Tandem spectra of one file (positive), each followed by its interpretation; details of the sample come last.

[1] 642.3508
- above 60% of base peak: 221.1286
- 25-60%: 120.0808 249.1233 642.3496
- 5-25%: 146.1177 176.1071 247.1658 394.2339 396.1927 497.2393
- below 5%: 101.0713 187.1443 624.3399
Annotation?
C33H48N5O8+; most likely C33H47N5O8 as [M+H]+. No structure assigned. Class: Polypeptides. It comes off at 8.5 min.
Peak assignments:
  101.0713: C4H9N2O+
  120.0808: C8H10N+
  146.1177: C7H16NO2+
  176.1071: C11H14NO+
  187.1443: C9H19N2O2+
  221.1286: C12H17N2O2+
  247.1658: C11H23N2O4+
  249.1233: C13H17N2O3+
  394.2339: C20H32N3O5+
  396.1927: C22H26N3O4+
  497.2393: C26H33N4O6+
  624.3399: C33H46N5O7+ (H2O lost)
  642.3496: precursor

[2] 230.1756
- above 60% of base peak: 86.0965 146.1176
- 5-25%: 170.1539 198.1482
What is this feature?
C12H24NO3+; most likely C12H23NO3 as [M+H]+. No structure assigned. Class: Carboxylic acids and derivatives. It comes off at 8.7 min.
Peak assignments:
  86.0965: C5H12N+
  146.1176: C7H16NO2+ (C5H8O lost)
  170.1539: C10H20NO+ (C2H4O2 lost)
  198.1482: C11H20NO2+ (CH4O lost)

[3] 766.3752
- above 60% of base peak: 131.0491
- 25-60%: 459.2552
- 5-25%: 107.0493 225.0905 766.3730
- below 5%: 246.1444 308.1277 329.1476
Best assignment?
C38H52N7O10+; most likely C38H51N7O10 as [M+H]+. No structure assigned. It comes off at 9.7 min.
Candidates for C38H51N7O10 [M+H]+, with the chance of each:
  Alterochromide A', CC(C)CC1NC(=O)C(CC(N)=O)NC(=O)C(CC(N)=O)NC(=O)C(C(C)C)NC(=O)C(NC(=O)C=CC=CC=CC=Cc2ccc(O)cc2)C(C)OC1=O: 9%
  Alterochromide A, CCC(C)C1NC(=O)C(CC(N)=O)NC(=O)C(CC(N)=O)NC(=O)C(C(C)C)NC(=O)C(NC(=O)C=CC=CC=CC=Cc2ccc(O)cc2)C(C)OC1=O: 3%
  none of these: 88%
Peak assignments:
  107.0493: C7H7O+
  131.0491: C9H7O+
  225.0905: C15H13O2+
  246.1444: C10H20N3O4+
  766.3730: precursor

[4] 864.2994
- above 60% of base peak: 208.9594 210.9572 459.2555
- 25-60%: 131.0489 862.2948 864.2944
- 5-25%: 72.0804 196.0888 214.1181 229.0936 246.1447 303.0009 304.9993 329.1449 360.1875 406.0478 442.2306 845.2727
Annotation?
No confident match or formula. It comes off at 9.7 min.

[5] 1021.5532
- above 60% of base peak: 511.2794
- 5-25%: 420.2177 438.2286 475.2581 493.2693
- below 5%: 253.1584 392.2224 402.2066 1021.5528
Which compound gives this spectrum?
Composition C58H77N4O12+; not identified further. It comes off at 9.8 min.
Peak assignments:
  392.2224: C25H30NO3+
  438.2286: C26H32NO5+
  511.2794: C29H39N2O6+
  1021.5528: precursor

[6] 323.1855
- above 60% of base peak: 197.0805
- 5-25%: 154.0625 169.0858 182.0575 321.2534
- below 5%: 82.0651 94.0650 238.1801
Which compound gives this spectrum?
C18H27O5+; most likely C18H26O5 as [M+H]+. No structure assigned. It comes off at 9.9 min.
Candidates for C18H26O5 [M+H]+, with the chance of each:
  COC1=C(OC)C(=O)C(CCCCCCCCC=O)=C(C)C1=O: 33%
  COc1c(O)c(C)c(CC=C(C)CCCC(C)=O)c(O)c1OC (in silico): 5%
  4-methyl-6-(2,3,4,5-tetramethoxy-6-methylphenyl)hex-4-enal, COc1c(C)c(CC=C(C)CCC=O)c(OC)c(OC)c1OC: 4%
  none of these: 58%
Peak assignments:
  154.0625: C8H10O3+•
  169.0858: C9H13O3+
  197.0805: C10H13O4+

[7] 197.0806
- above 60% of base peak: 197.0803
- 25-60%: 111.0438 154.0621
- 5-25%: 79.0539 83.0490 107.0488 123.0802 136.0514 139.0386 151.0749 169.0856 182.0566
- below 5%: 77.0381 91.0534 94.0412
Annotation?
Composition C10H13O4+; not identified further. It comes off at 10.0 min.
Peak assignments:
  77.0381: C6H5+
  79.0539: C6H7+
  83.0490: C5H7O+
  91.0534: C7H7+
  107.0488: C7H7O+ (C3H6O3 lost)
  111.0438: C6H7O2+ (C4H6O2 lost)
  123.0802: C8H11O+ (C2H2O3 lost)
  136.0514: C8H8O2+•
  139.0386: C7H7O3+ (C3H6O lost)
  151.0749: C9H11O2+ (CH2O2 lost)
  154.0621: C8H10O3+•
  169.0856: C9H13O3+ (CO lost)
  182.0566: C9H10O4+•
  197.0803: precursor

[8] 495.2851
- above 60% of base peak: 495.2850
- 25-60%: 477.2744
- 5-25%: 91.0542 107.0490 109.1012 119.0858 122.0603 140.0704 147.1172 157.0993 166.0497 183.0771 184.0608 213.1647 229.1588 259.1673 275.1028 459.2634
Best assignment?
C29H39N2O5+; most likely C29H38N2O5 as [M+H]+. No structure assigned. It comes off at 10.7 min.
Candidates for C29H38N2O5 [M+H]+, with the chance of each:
  CCC1C(C)CC2C3CC4=CCC(=O)c5c(O)[nH]c(c5O)CCCNC(=O)C=CCC4C3C3OC3C12: 16%
  10-epi-xanthobaccin C, CCC1CC2CC3C4CC=CC(=O)NCCCC5NC(=O)C(=C(O)C=CC4CC(=O)C3C2C1C)C5=O: 7%
  none of these: 77%
Peak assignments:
  91.0542: C7H7+
  107.0490: C7H7O+
  109.1012: C8H13+
  119.0858: C9H11+
  122.0603: C7H8NO+
  140.0704: C7H10NO2+
  147.1172: C11H15+
  166.0497: C8H8NO3+
  183.0771: C8H11N2O3+
  184.0608: C8H10NO4+
  213.1647: C16H21+
  229.1588: C16H21O+
  275.1028: C14H15N2O4+
  459.2634: C29H35N2O3+ (2 H2O lost)
  477.2744: C29H37N2O4+ (H2O lost)
  495.2850: precursor

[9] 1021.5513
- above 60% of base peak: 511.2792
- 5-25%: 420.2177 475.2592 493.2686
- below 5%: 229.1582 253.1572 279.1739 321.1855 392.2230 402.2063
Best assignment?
Composition C58H77N4O12+; not identified further. It comes off at 11.5 min.

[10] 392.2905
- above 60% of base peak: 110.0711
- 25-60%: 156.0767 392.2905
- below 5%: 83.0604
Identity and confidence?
C22H38N3O3+; most likely C22H37N3O3 as [M+H]+. No structure assigned. Class: Carboxylic acids and derivatives. It comes off at 11.7 min.
Peak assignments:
  83.0604: C4H7N2+
  110.0711: C5H8N3+
  156.0767: C6H10N3O2+
  392.2905: precursor

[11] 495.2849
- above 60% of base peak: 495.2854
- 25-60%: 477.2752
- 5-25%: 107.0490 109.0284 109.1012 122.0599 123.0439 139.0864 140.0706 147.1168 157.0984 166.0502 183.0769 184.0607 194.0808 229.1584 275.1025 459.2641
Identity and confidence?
C29H39N2O5+; most likely C29H38N2O5 as [M+H]+. No structure assigned. It comes off at 11.8 min.
Candidates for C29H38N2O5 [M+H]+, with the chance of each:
  CCC1C(C)CC2C3CC4=CCC(=O)c5c(O)[nH]c(c5O)CCCNC(=O)C=CCC4C3C3OC3C12: 16%
  10-epi-xanthobaccin C, CCC1CC2CC3C4CC=CC(=O)NCCCC5NC(=O)C(=C(O)C=CC4CC(=O)C3C2C1C)C5=O: 7%
  none of these: 77%
Peak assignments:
  107.0490: C7H7O+
  109.0284: C6H5O2+
  109.1012: C8H13+
  122.0599: C7H8NO+
  123.0439: C7H7O2+
  139.0864: C7H11N2O+
  140.0706: C7H10NO2+
  147.1168: C11H15+
  166.0502: C8H8NO3+
  183.0769: C8H11N2O3+
  184.0607: C8H10NO4+
  194.0808: C10H12NO3+
  229.1584: C16H21O+
  275.1025: C14H15N2O4+
  459.2641: C29H35N2O3+ (2 H2O lost)
  477.2752: C29H37N2O4+ (H2O lost)
  495.2854: precursor

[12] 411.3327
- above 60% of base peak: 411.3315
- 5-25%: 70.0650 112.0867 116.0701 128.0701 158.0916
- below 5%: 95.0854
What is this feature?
C22H43N4O3+; most likely C22H42N4O3 as [M+H]+. No structure assigned. It comes off at 11.9 min.
Peak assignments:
  70.0650: C4H8N+
  95.0854: C7H11+
  112.0867: C5H10N3+
  116.0701: C5H10NO2+
  128.0701: C6H10NO2+
  158.0916: C6H12N3O2+
  411.3315: precursor

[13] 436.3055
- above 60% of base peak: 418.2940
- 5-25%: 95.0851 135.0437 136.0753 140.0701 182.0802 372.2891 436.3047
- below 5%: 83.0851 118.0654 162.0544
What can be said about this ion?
C25H42NO5+; most likely C25H41NO5 as [M+H]+. No structure assigned. It comes off at 11.9 min.
Peak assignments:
  95.0851: C7H11+
  135.0437: C8H7O2+
  136.0753: C8H10NO+
  140.0701: C7H10NO2+
  182.0802: C9H12NO3+
  372.2891: C24H38NO2+ (CH2O2 + H2O lost)
  418.2940: C25H40NO4+ (H2O lost)
  436.3047: precursor

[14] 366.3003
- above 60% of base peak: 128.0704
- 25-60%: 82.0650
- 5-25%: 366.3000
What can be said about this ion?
C22H40NO3+; most likely C22H39NO3 as [M+H]+. No structure assigned. It comes off at 12.4 min.
Peak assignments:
  82.0650: C5H8N+
  128.0704: C6H10NO2+
  366.3000: precursor

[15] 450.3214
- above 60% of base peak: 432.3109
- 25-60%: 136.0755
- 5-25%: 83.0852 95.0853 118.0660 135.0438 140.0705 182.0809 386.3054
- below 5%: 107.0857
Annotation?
C26H44NO5+; most likely C26H43NO5 as [M+H]+. No structure assigned. It comes off at 12.5 min.
Candidates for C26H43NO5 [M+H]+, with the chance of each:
  CCCCCCCCCCCCCCC(O)CC(=O)NC(Cc1ccc(O)cc1)C(=O)O (in silico): 8%
  CCCCCCC(O)CCCCCCCCCC(=O)NC(Cc1ccc(O)cc1)C(=O)O (in silico): 4%
  none of these: 88%
Peak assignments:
  83.0852: C6H11+
  95.0853: C7H11+
  107.0857: C8H11+
  118.0660: C8H8N+
  135.0438: C8H7O2+
  136.0755: C8H10NO+
  140.0705: C7H10NO2+
  182.0809: C9H12NO3+
  386.3054: C25H40NO2+ (CH2O2 + H2O lost)
  432.3109: C26H42NO4+ (H2O lost)

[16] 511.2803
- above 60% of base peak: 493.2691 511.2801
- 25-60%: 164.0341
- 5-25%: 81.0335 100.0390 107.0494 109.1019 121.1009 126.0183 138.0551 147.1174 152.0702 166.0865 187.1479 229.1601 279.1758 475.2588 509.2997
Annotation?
C29H39N2O6+; most likely C29H38N2O6 as [M+H]+. No structure assigned. It comes off at 12.6 min.
Candidates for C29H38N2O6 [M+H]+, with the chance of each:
  Maltophilin, CCC1CC2CC3C4CC=CC(=O)NCCC(O)C5NC(=O)C(=C(O)C=CC4CC(=O)C3C2C1C)C5=O: 13%
  none of these: 87%
Peak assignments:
  81.0335: C5H5O+
  100.0390: C4H6NO2+
  107.0494: C7H7O+
  109.1019: C8H13+
  121.1009: C9H13+
  126.0183: C5H4NO3+
  138.0551: C7H8NO2+
  147.1174: C11H15+
  152.0702: C8H10NO2+
  164.0341: C8H6NO3+
  166.0865: C9H12NO2+
  187.1479: C14H19+
  279.1758: C20H23O+
  475.2588: C29H35N2O4+ (2 H2O lost)
  493.2691: C29H37N2O5+ (H2O lost)
  511.2801: precursor

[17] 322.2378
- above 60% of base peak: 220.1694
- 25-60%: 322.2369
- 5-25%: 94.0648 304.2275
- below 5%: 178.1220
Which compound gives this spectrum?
Composition C19H32NO3+; not identified further. It comes off at 12.7 min.
Peak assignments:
  94.0648: C6H8N+
  178.1220: C11H16NO+
  220.1694: C14H22NO+
  304.2275: C19H30NO2+ (H2O lost)
  322.2369: precursor

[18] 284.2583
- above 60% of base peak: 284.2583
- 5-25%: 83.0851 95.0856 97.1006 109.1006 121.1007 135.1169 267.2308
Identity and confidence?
Composition C17H34NO2+; not identified further. It comes off at 12.9 min.
Peak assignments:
  83.0851: C6H11+
  95.0856: C7H11+
  97.1006: C7H13+
  109.1006: C8H13+
  121.1007: C9H13+
  135.1169: C10H15+
  267.2308: C17H31O2+ (NH3 lost)
  284.2583: precursor

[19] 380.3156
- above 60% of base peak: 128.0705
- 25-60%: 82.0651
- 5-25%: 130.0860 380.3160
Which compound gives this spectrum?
C23H42NO3+; most likely C23H41NO3 as [M+H]+. No structure assigned. It comes off at 13.1 min.
Peak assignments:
  82.0651: C5H8N+
  128.0705: C6H10NO2+
  130.0860: C6H12NO2+
  380.3160: precursor

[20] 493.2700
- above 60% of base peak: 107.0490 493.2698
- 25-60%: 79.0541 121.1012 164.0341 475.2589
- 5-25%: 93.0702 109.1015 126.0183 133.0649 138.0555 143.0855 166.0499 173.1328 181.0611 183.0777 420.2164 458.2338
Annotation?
C29H37N2O5+; most likely C29H36N2O5 as [M+H]+. No structure assigned. It comes off at 13.3 min.
Peak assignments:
  79.0541: C6H7+
  93.0702: C7H9+
  107.0490: C7H7O+
  109.1015: C8H13+
  121.1012: C9H13+
  126.0183: C5H4NO3+
  133.0649: C9H9O+
  138.0555: C7H8NO2+
  143.0855: C11H11+
  164.0341: C8H6NO3+
  166.0499: C8H8NO3+
  173.1328: C13H17+
  181.0611: C8H9N2O3+
  420.2164: C26H30NO4+ (C3H7NO lost)
  458.2338: C29H32NO4+ (H2O + NH3 lost)
  475.2589: C29H35N2O4+ (H2O lost)
  493.2698: precursor

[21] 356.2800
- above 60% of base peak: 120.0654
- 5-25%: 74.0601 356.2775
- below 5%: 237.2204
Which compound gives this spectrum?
Composition C20H38NO4+; not identified further. It comes off at 13.4 min.
Peak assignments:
  74.0601: C3H8NO+
  120.0654: C4H10NO3+
  237.2204: C16H29O+
  356.2775: precursor

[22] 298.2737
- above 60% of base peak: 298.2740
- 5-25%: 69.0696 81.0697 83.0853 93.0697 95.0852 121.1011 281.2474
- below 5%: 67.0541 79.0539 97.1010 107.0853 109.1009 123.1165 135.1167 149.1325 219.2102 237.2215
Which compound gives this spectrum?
Composition C18H36NO2+; not identified further. It comes off at 13.5 min.
Peak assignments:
  67.0541: C5H7+
  69.0696: C5H9+
  79.0539: C6H7+
  81.0697: C6H9+
  83.0853: C6H11+
  93.0697: C7H9+
  95.0852: C7H11+
  97.1010: C7H13+
  107.0853: C8H11+
  109.1009: C8H13+
  121.1011: C9H13+
  123.1165: C9H15+
  135.1167: C10H15+
  149.1325: C11H17+
  219.2102: C16H27+ (C2H9NO2 lost)
  237.2215: C16H29O+ (C2H7NO lost)
  281.2474: C18H33O2+ (NH3 lost)
  298.2740: precursor

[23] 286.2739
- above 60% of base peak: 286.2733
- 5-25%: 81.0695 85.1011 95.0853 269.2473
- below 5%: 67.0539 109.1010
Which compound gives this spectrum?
Composition C17H36NO2+; not identified further. It comes off at 13.8 min.
Peak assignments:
  67.0539: C5H7+
  81.0695: C6H9+
  85.1011: C6H13+
  95.0853: C7H11+
  109.1010: C8H13+
  269.2473: C17H33O2+ (NH3 lost)
  286.2733: precursor

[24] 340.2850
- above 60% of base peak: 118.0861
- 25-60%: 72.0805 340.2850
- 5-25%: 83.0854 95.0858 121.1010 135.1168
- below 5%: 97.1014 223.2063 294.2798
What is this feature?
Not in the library, but it fragments like a known compound (CCCCCCCCCCCCCC(=O)NC(CCC)C(=O)O) offset by +12.0000 = +C. So [M+H]+ of C20H37NO3. It comes off at 14.4 min.
Peak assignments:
  72.0805: C4H10N+
  83.0854: C6H11+
  95.0858: C7H11+
  97.1014: C7H13+
  118.0861: C5H12NO2+
  121.1010: C9H13+
  135.1168: C10H15+
  223.2063: C15H27O+
  294.2798: C19H36NO+ (CH2O2 lost)
  340.2850: precursor

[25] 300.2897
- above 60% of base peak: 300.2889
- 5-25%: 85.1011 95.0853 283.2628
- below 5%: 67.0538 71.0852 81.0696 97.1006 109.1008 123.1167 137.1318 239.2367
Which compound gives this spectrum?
Composition C18H38NO2+; not identified further. Class: Organonitrogen compounds. It comes off at 14.7 min.
Peak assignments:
  67.0538: C5H7+
  71.0852: C5H11+
  81.0696: C6H9+
  85.1011: C6H13+
  95.0853: C7H11+
  97.1006: C7H13+
  109.1008: C8H13+
  123.1167: C9H15+
  239.2367: C16H31O+ (C2H7NO lost)
  283.2628: C18H35O2+ (NH3 lost)
  300.2889: precursor

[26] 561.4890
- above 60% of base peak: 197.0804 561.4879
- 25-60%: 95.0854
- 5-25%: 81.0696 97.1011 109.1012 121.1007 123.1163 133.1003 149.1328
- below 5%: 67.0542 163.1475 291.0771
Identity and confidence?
Composition C36H65O4+; not identified further. It comes off at 14.7 min.
Peak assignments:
  67.0542: C5H7+
  81.0696: C6H9+
  95.0854: C7H11+
  97.1011: C7H13+
  109.1012: C8H13+
  121.1007: C9H13+
  123.1163: C9H15+
  133.1003: C10H13+
  149.1328: C11H17+
  163.1475: C12H19+
  197.0804: C10H13O4+
  561.4879: precursor

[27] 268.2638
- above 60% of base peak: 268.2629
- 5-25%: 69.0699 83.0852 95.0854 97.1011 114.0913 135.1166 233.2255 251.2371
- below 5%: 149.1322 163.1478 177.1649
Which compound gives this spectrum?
Composition C17H34NO+; not identified further. It comes off at 15.0 min.
Peak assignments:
  69.0699: C5H9+
  83.0852: C6H11+
  95.0854: C7H11+
  97.1011: C7H13+
  114.0913: C6H12NO+
  135.1166: C10H15+
  233.2255: C17H29+ (H2O + NH3 lost)
  251.2371: C17H31O+ (NH3 lost)
  268.2629: precursor

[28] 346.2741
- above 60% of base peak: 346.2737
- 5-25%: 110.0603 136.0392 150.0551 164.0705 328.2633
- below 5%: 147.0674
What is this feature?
C22H36NO2+; most likely C22H35NO2 as [M+H]+. No structure assigned. It comes off at 15.4 min.
Peak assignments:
  110.0603: C6H8NO+
  136.0392: C7H6NO2+
  147.0674: C9H9NO+•
  150.0551: C8H8NO2+
  164.0705: C9H10NO2+
  328.2633: C22H34NO+ (H2O lost)
  346.2737: precursor

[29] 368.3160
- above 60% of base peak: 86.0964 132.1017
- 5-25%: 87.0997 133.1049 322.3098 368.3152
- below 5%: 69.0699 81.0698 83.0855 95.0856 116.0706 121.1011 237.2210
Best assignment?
Composition C22H42NO3+; not identified further. Class: Carboxylic acids and derivatives. It comes off at 15.6 min.
Peak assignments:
  81.0698: C6H9+
  86.0964: C5H12N+
  95.0856: C7H11+
  116.0706: C5H10NO2+
  132.1017: C6H14NO2+
  322.3098: C21H40NO+ (CH2O2 lost)
  368.3152: precursor

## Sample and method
Species: Pseudoalteromonas
Instrument: impact II
Extract: Wet
Strain: Of7-H1
Medium: agar
Study: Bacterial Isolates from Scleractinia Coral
